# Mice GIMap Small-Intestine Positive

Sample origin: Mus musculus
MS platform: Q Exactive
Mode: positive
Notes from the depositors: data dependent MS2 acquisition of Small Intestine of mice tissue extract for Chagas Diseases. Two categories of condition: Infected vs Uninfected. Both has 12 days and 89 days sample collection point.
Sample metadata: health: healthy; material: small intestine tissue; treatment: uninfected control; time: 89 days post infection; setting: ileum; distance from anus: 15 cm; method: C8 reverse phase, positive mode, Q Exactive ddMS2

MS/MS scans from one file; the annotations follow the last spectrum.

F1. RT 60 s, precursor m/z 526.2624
peak(110.071, 1000) [C5H8N3+]
peak(526.261, 290) [precursor]
peak(267.109, 192) [C11H15N4O4+]
peak(84.044, 123) [C4H6NO+]
peak(83.060, 110) [C4H7N2+]
peak(176.082, 93) [C9H10N3O+]
peak(239.114, 79) [C10H15N4O3+]
peak(194.092, 76) [C9H12N3O2+]
peak(93.045, 61) [C5H5N2+]
peak(249.098, 59) [C11H13N4O3+]
peak(221.103, 53) [C10H13N4O2+]
peak(86.096, 45) [C5H12N+]
peak(377.157, 44) [C16H21N6O5+]
peak(102.055, 41) [C4H8NO2+]
F2. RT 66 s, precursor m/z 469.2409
peak(110.071, 1000) [C5H8N3+]
peak(469.241, 247) [precursor]
peak(267.109, 243) [C11H15N4O4+]
peak(176.082, 97) [C9H10N3O+]
peak(83.060, 94) [C4H7N2+]
peak(239.114, 78) [C10H15N4O3+]
peak(194.093, 67) [C9H12N3O2+]
peak(93.045, 60) [C5H5N2+]
peak(249.098, 59) [C11H13N4O3+]
peak(70.065, 53) [C4H8N+]
peak(338.146, 50) [C14H20N5O5+]
peak(221.104, 50) [C10H13N4O2+]
peak(86.097, 41) [C5H12N+]
peak(320.135, 41) [C14H18N5O4+]
F3. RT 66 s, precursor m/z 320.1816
peak(116.071, 1000) [C5H10NO2+]
peak(189.087, 737) [C7H13N2O4+]
peak(86.096, 531) [C5H12N+]
peak(161.092, 436) [C6H13N2O3+]
peak(74.060, 395) [C3H8NO+]
peak(143.082, 368) [C6H11N2O2+]
peak(60.045, 301) [C2H6NO+]
peak(98.060, 292) [C5H8NO+]
peak(132.102, 229) [C6H14NO2+]
peak(302.171, 212) [C13H24N3O5+]
peak(70.065, 149) [C4H8N+]
peak(233.150, 120) [C10H21N2O4+]
peak(120.081, 111) [C8H10N+]
peak(84.081, 100) [C5H10N+]
F4. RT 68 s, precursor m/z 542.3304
peak(70.065, 1000) [C4H8N+]
peak(542.330, 797) [precursor]
peak(86.096, 462) [C5H12N+]
peak(110.071, 323) [C5H8N3+]
peak(84.081, 256) [C5H10N+]
peak(125.071, 248) [C6H9N2O+]
peak(220.144, 193) [C12H18N3O+]
peak(195.076, 181) [C9H11N2O3+]
peak(266.150, 166) [C13H20N3O3+]
peak(129.102, 157) [C6H13N2O+]
peak(183.149, 142) [C10H19N2O+]
peak(308.161, 138) [C15H22N3O4+]
peak(130.086, 125) [C6H12NO2+]
peak(147.113, 120) [C6H15N2O2+]
F5. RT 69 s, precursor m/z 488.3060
peak(488.310, 1000) [precursor]
peak(86.096, 727) [C5H12N+]
peak(72.081, 631) [C4H10N+]
peak(84.081, 574) [C5H10N+]
peak(215.139, 458) [C10H19N2O3+]
peak(70.065, 426) [C4H8N+]
peak(84.044, 303) [C4H6NO+]
peak(130.086, 301) [C6H12NO2+]
peak(147.113, 296) [C6H15N2O2+]
peak(129.102, 280) [C6H13N2O+]
peak(102.055, 186) [C4H8NO2+]
peak(197.129, 124) [C10H17N2O2+]
peak(246.181, 117) [C11H24N3O3+]
peak(243.134, 113) [C11H19N2O4+]

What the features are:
F1 (526.2624): Likely formula C22H35N7O8 ([M+H]+, ion C22H36N7O8+). (p = 1.00).
Chance of each structure for C22H35N7O8 [M+H]+: CC(C)CC(NC(=O)C(CCC(N)=O)NC(=O)C(CCC(=O)O)NC(=O)C(N)Cc1cnc[nH]1)C(=O)O (in silico), p=0.12 | CCC(C)C(NC(=O)C(CCC(N)=O)NC(=O)C(CCC(=O)O)NC(=O)C(N)Cc1cnc[nH]1)C(=O)O (in silico), p=0.06 | not listed, p=0.82
F2 (469.2409): Likely formula C20H32N6O7 ([M+H]+, ion C20H33N6O7+).
Chance of each structure for C20H32N6O7 [M+H]+: CC(C)CC(NC(=O)C(C)NC(=O)C(CCC(=O)O)NC(=O)C(N)Cc1cnc[nH]1)C(=O)O (in silico), p=0.11 | CCC(C)C(NC(=O)C(C)NC(=O)C(CCC(=O)O)NC(=O)C(N)Cc1cnc[nH]1)C(=O)O (in silico), p=0.07 | not listed, p=0.82
F3 (320.1816): Likely formula C13H25N3O6 ([M+H]+, ion C13H26N3O6+). (p = 0.99).
Chance of each structure for C13H25N3O6 [M+H]+: Ser-Thr-Ile, CCC(C)C(NC(=O)C(NC(=O)C(N)CO)C(C)O)C(=O)O, p=0.11 | Ser-Thr-Leu, CC(C)CC(NC(=O)C(NC(=O)C(N)CO)C(C)O)C(=O)O, p=0.09 | not listed, p=0.80
F4 (542.3304): Likely formula C24H43N7O7 ([M+H]+, ion C24H44N7O7+). (p = 0.97).
Chance of each structure for C24H43N7O7 [M+H]+: CC(C)CC(NC(=O)C1CCCN1C(=O)C(N)CC(N)=O)C(=O)NC(C)C(=O)NC(CCCCN)C(=O)O (in silico), p=0.15 | not listed, p=0.85
F5 (488.3060): Likely formula C22H41N5O7 ([M+H]+, ion C22H42N5O7+). Likely class: Polypeptides. (p = 0.87).
Chance of each structure for C22H41N5O7 [M+H]+: CC(C)CC(NC(=O)C(N)CCC(=O)O)C(=O)NC(C(=O)NC(CCCCN)C(=O)O)C(C)C (in silico), p=0.05 | CCC(C)C(NC(=O)C(N)CCC(=O)O)C(=O)NC(C(=O)NC(CCCCN)C(=O)O)C(C)C (in silico), p=0.03 | CC(C)CC(N)C(=O)NC(CCC(=O)O)C(=O)NC(C(=O)NC(CCCCN)C(=O)O)C(C)C (in silico), p=0.03 | not listed, p=0.89
